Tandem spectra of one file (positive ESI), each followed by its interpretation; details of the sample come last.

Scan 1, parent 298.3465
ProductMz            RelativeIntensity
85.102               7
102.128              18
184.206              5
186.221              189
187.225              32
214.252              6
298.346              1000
Ion formula C20H44N+; adduct and structure open. Estimated probability 0.97. Retention time: 423 s.
Assigned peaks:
- 102.128 C6H16N+ (loss of C14H28)
- 186.221 C12H28N+ (loss of C8H16)
- 298.346 precursor

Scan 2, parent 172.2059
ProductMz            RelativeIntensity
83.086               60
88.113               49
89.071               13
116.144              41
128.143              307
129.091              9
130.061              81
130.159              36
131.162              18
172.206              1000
Likely formula C11H25N ([M+H]+, ion C11H26N+). Likely class: Organonitrogen compounds. Estimated probability 0.92. Retention time: 423 s.
Assigned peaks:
- 83.086 C6H11+ (loss of C5H15N)
- 88.113 C5H14N+ (loss of C6H12)
- 116.144 C7H18N+ (loss of C4H8)
- 128.143 C8H18N+ (loss of C3H8)
- 130.159 C8H20N+ (loss of C3H6)
- 172.206 precursor

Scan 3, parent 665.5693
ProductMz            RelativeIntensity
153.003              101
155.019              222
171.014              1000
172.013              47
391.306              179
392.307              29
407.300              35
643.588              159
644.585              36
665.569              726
Not annotated. Retention time: 425 s.

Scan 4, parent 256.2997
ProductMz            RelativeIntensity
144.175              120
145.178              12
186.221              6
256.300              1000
Ion formula C17H38N+; adduct and structure open. Likely class: Organonitrogen compounds. Estimated probability 1.00. Retention time: 427 s.
Assigned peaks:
- 144.175 C9H22N+ (loss of C8H16)
- 186.221 C12H28N+ (loss of C5H10)
- 256.300 precursor

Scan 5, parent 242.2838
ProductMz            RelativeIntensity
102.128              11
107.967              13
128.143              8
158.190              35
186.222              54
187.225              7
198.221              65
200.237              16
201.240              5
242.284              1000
Ion formula C16H36N+; adduct and structure open. Likely class: Organonitrogen compounds. Estimated probability 0.99. Retention time: 427 s.
Assigned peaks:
- 102.128 C6H16N+ (loss of C10H20)
- 128.143 C8H18N+ (loss of C8H18)
- 158.190 C10H24N+ (loss of C6H12)
- 186.222 C12H28N+ (loss of C4H8)
- 198.221 C13H28N+ (loss of C3H8)
- 200.237 C13H30N+ (loss of C3H6)
- 242.284 precursor

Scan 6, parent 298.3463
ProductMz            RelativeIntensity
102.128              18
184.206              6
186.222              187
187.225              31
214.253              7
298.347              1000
Ion formula C20H44N+; adduct and structure open. Likely class: Organonitrogen compounds. Estimated probability 0.97. Retention time: 428 s.
Assigned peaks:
- 102.128 C6H16N+ (loss of C14H28)
- 186.222 C12H28N+ (loss of C8H16)
- 298.347 precursor

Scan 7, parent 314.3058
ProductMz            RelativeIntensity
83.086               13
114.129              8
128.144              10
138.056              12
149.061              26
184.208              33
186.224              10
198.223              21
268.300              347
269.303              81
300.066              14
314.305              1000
Likely formula C19H39NO2 ([M+H]+, ion C19H40NO2+). Likely class: Carboxylic acids and derivatives. Estimated probability 0.99. Retention time: 428 s.
Assigned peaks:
- 268.300 C18H38N+ (loss of CH2O2)
- 314.305 precursor

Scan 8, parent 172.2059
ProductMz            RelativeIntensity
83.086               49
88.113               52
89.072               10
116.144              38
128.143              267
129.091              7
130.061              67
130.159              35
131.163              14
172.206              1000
Likely formula C11H25N ([M+H]+, ion C11H26N+). Likely class: Organonitrogen compounds. Estimated probability 0.92. Retention time: 429 s.
Assigned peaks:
- 83.086 C6H11+ (loss of C5H15N)
- 88.113 C5H14N+ (loss of C6H12)
- 116.144 C7H18N+ (loss of C4H8)
- 128.143 C8H18N+ (loss of C3H8)
- 130.159 C8H20N+ (loss of C3H6)
- 172.206 precursor

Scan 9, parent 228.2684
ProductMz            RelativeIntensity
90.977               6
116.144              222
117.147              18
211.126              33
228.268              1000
Ion formula C15H34N+; adduct and structure open. Likely class: Organonitrogen compounds. Estimated probability 1.00. Retention time: 430 s.
Assigned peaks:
- 116.144 C7H18N+ (loss of C8H16)
- 228.268 precursor

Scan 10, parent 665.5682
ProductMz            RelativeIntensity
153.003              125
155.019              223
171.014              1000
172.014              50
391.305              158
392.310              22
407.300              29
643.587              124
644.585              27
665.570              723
No confident match or formula. Retention time: 430 s.

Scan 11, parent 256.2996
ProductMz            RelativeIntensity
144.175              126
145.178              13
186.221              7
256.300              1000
Ion formula C17H38N+; adduct and structure open. Likely class: Organonitrogen compounds. Estimated probability 1.00. Retention time: 432 s.
Assigned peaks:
- 144.175 C9H22N+ (loss of C8H16)
- 186.221 C12H28N+ (loss of C5H10)
- 256.300 precursor

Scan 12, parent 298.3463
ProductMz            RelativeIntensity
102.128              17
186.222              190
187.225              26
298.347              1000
Ion formula C20H44N+; adduct and structure open. Likely class: Organonitrogen compounds. Estimated probability 0.97. Retention time: 434 s.
Assigned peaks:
- 102.128 C6H16N+ (loss of C14H28)
- 186.222 C12H28N+ (loss of C8H16)
- 298.347 precursor

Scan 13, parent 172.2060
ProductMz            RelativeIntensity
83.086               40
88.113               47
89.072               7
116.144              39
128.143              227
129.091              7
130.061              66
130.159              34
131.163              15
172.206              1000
Likely formula C11H25N ([M+H]+, ion C11H26N+). Likely class: Organonitrogen compounds. Estimated probability 0.92. Retention time: 434 s.
Assigned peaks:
- 83.086 C6H11+ (loss of C5H15N)
- 88.113 C5H14N+ (loss of C6H12)
- 116.144 C7H18N+ (loss of C4H8)
- 128.143 C8H18N+ (loss of C3H8)
- 130.159 C8H20N+ (loss of C3H6)
- 172.206 precursor

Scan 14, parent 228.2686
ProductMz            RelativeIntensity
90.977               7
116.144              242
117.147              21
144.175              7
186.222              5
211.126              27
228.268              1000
Ion formula C15H34N+; adduct and structure open. Likely class: Organonitrogen compounds. Estimated probability 1.00. Retention time: 435 s.
Assigned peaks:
- 116.144 C7H18N+ (loss of C8H16)
- 228.268 precursor

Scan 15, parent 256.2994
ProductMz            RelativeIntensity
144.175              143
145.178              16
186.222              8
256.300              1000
Ion formula C17H38N+; adduct and structure open. Likely class: Organonitrogen compounds. Estimated probability 1.00. Retention time: 437 s.
Assigned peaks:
- 144.175 C9H22N+ (loss of C8H16)
- 186.222 C12H28N+ (loss of C5H10)
- 256.300 precursor

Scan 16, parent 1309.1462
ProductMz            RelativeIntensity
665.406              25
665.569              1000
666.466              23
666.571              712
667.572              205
No annotation. Retention time: 438 s.

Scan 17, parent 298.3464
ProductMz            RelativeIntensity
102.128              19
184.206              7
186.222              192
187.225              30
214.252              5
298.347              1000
Ion formula C20H44N+; adduct and structure open. Likely class: Organonitrogen compounds. Estimated probability 0.97. Retention time: 439 s.
Assigned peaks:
- 102.128 C6H16N+ (loss of C14H28)
- 186.222 C12H28N+ (loss of C8H16)
- 298.347 precursor

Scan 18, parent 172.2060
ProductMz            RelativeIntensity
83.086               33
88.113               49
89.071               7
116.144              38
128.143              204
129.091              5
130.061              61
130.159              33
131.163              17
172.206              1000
Likely formula C11H25N ([M+H]+, ion C11H26N+). Likely class: Organonitrogen compounds. Estimated probability 0.92. Retention time: 440 s.
Assigned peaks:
- 83.086 C6H11+ (loss of C5H15N)
- 88.113 C5H14N+ (loss of C6H12)
- 116.144 C7H18N+ (loss of C4H8)
- 128.143 C8H18N+ (loss of C3H8)
- 130.159 C8H20N+ (loss of C3H6)
- 172.206 precursor

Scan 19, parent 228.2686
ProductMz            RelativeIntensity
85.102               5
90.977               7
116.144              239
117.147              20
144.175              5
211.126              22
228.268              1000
Ion formula C15H34N+; adduct and structure open. Likely class: Organonitrogen compounds. Estimated probability 1.00. Retention time: 441 s.
Assigned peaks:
- 116.144 C7H18N+ (loss of C8H16)
- 228.268 precursor

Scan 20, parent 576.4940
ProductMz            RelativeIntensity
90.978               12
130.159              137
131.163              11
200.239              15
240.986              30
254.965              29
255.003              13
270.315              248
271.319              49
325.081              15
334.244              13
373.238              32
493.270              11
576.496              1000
Unassigned. Retention time: 442 s.

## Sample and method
Species named by the depositors: Homo sapiens
MS platform: Q Exactive
Study design: Soil collected beneath the left hip of two human corpses in a forensic decomposition study was sampled at multiple time points after placement. The design follows soil metabolite changes over days of decomposition, including before and after rupture.
Preparation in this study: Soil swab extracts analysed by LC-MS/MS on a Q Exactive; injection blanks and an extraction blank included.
Material: soil beneath corpse left hip
Setting: pine forest
Time: 10 days since placement
Health: post rupture
Treatment: corpse decomposition
Project: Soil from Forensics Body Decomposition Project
